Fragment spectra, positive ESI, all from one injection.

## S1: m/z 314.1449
70.029   36
70.065   174
71.050   63 C4H7O+
72.081   68
84.081   157
85.028   107 C4H5O2+
86.097   81
89.060   999 C4H9O2+
90.063   53
110.072   52
116.071   108
128.071   49
129.103   45
130.087   43
135.066   287 C5H11O4+
168.064   53
211.109   36
269.114   49
Interpretation: C11H24NO9+; most likely C11H20O9 as [M+NH4]+. No structure assigned. Estimated probability 0.94. Retention 0.4 min.

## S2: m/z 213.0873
70.065   264 C4H8N+
72.081   84 C4H10N+
84.081   134 C5H10N+
88.076   162 C4H10NO+
98.060   118 C5H8NO+
116.071   95 C5H10NO2+
125.071   668 C6H9N2O+
126.055   109 C6H8NO2+
127.087   328 C6H11N2O+
128.951   84
153.066   170 C7H9N2O2+
155.082   88 C7H11N2O2+
168.113   250
182.093   120
195.077   999 C9H11N2O3+
196.109   136
197.093   391
213.087   167 precursor
Interpretation: C9H13N2O4+; most likely C9H12N2O4 as [M+H]+. No structure assigned. Estimated probability 0.95. Retention 0.4 min.
Candidates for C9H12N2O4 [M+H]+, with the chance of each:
- O=C(O)CC1NC(=O)C2CCCN2C1=O: 0.19
- other: 0.81

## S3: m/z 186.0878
70.065   496 C4H8N+
72.081   182 C4H10N+
84.045   431 C4H6NO+
84.081   790 C5H10N+
86.097   303 C5H12N+
112.076   192 C6H10NO+
114.066   217 C4H8N3O+
116.071   157 C5H10NO2+
126.055   307 C6H8NO2+
126.092   144
128.071   718 C6H10NO2+
130.087   491 C6H12NO2+
140.082   260 C6H10N3O+
142.087   224
152.071   174
168.102   146
169.061   212 C7H9N2O3+
186.088   999 precursor
Interpretation: The ion is C7H12N3O3+. Likely class: Carboxylic acids and derivatives. Estimated probability 0.96. Retention 0.3 min.

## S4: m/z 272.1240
55.055   71 C4H7+
70.065   455 C4H8N+
72.081   999 C4H10N+
84.081   147 C5H10N+
85.040   86 C3H5N2O+
86.097   221 C5H12N+
116.071   431 C5H10NO2+
118.086   132 C5H12NO2+
127.087   336 C6H11N2O+
136.076   90 C8H10NO+
155.045   266 C6H7N2O3+
155.082   114 C7H11N2O2+
157.134   60 C8H17N2O+
173.092   79 C7H13N2O3+
192.066   81 C10H10NO3+
197.093   401 C9H13N2O3+
226.119   93 C10H16N3O3+
227.103   74 C10H15N2O4+
Interpretation: The ion is C11H18N3O5+. Estimated probability 0.94. Retention 0.5 min.

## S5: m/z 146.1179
69.070   829 C5H9+
72.081   153 C4H10N+
83.049   182 C5H7O+
84.045   667 C4H6NO+
84.081   999 C5H10N+
87.081   78 C5H11O+
97.065   120 C6H9O+
100.076   820 C5H10NO+
100.112   331 C6H14N+
101.060   204 C5H9O2+
102.055   190 C4H8NO2+
111.044   199
114.092   454 C6H12NO+
128.071   252
129.091   387 C7H13O2+
130.050   238
130.087   378 C6H12NO2+
146.118   328 precursor
Interpretation: The ion is C7H16NO2+. Estimated probability 1.00. Retention 0.5 min.

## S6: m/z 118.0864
55.055   150 C4H7+
56.050   95 C3H6N+
58.066   59 C3H8N+
59.050   27 C3H7O+
59.073   61
72.081   94 C4H10N+
82.065   14 C5H8N+
83.049   36 C5H7O+
100.076   97 C5H10NO+
100.112   16
101.060   330 C5H9O2+
102.063   22
118.086   999 precursor
Interpretation: Tentative: 5-aminopentanoate (C5H11NO2, [M+H]+), NCCCCC(=O)O, or a close isomer. The spectrum does not separate it from 3-Amino-2,2-dimethylpropanoic acid (CC(C)(CN)C(=O)O). Belongs to Organic acids and derivatives / Carboxylic acids and derivatives. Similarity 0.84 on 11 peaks. Retention 0.4 min.

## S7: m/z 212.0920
70.065   133 C4H8N+
84.081   129 C5H10N+
86.096   136
87.044   480 C4H7O2+
88.076   474 C4H10NO+
89.060   136 C4H9O2+
97.065   90 C6H9O+
107.086   133 C8H11+
109.029   103 C6H5O2+
123.080   95
126.055   709 C6H8NO2+
130.980   228
133.086   95
153.091   135 C9H13O2+
167.129   328
193.931   158
195.123   107
212.092   999 precursor
Interpretation: The ion is C10H14NO4+. Estimated probability 0.98. Retention 0.5 min.

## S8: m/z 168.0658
81.070   76 C6H9+
84.045   47 C4H6NO+
84.081   66 C5H10N+
84.960   110
95.060   135
96.044   231 C5H6NO+
99.055   45
103.039   65 C4H7O3+
109.065   158 C7H9O+
121.032   41
122.060   40 C7H8NO+
123.081   65
125.071   47
125.108   58
126.055   163 C6H8NO2+
150.055   173 C8H8NO2+
152.071   161
168.066   999 precursor
Interpretation: C8H10NO3+; most likely C8H9NO3 as [M+H]+. No structure assigned. Estimated probability 0.75. Retention 0.3 min.

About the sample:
Species: Mus musculus
Acquired on: Q Exactive
Study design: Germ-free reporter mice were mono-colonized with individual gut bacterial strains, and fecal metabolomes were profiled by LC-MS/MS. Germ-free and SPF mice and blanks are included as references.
Treatment: mono-colonized with Closhidium histolytica
Material: feces
Data set: Mono-Colonized GF Reporter Mice
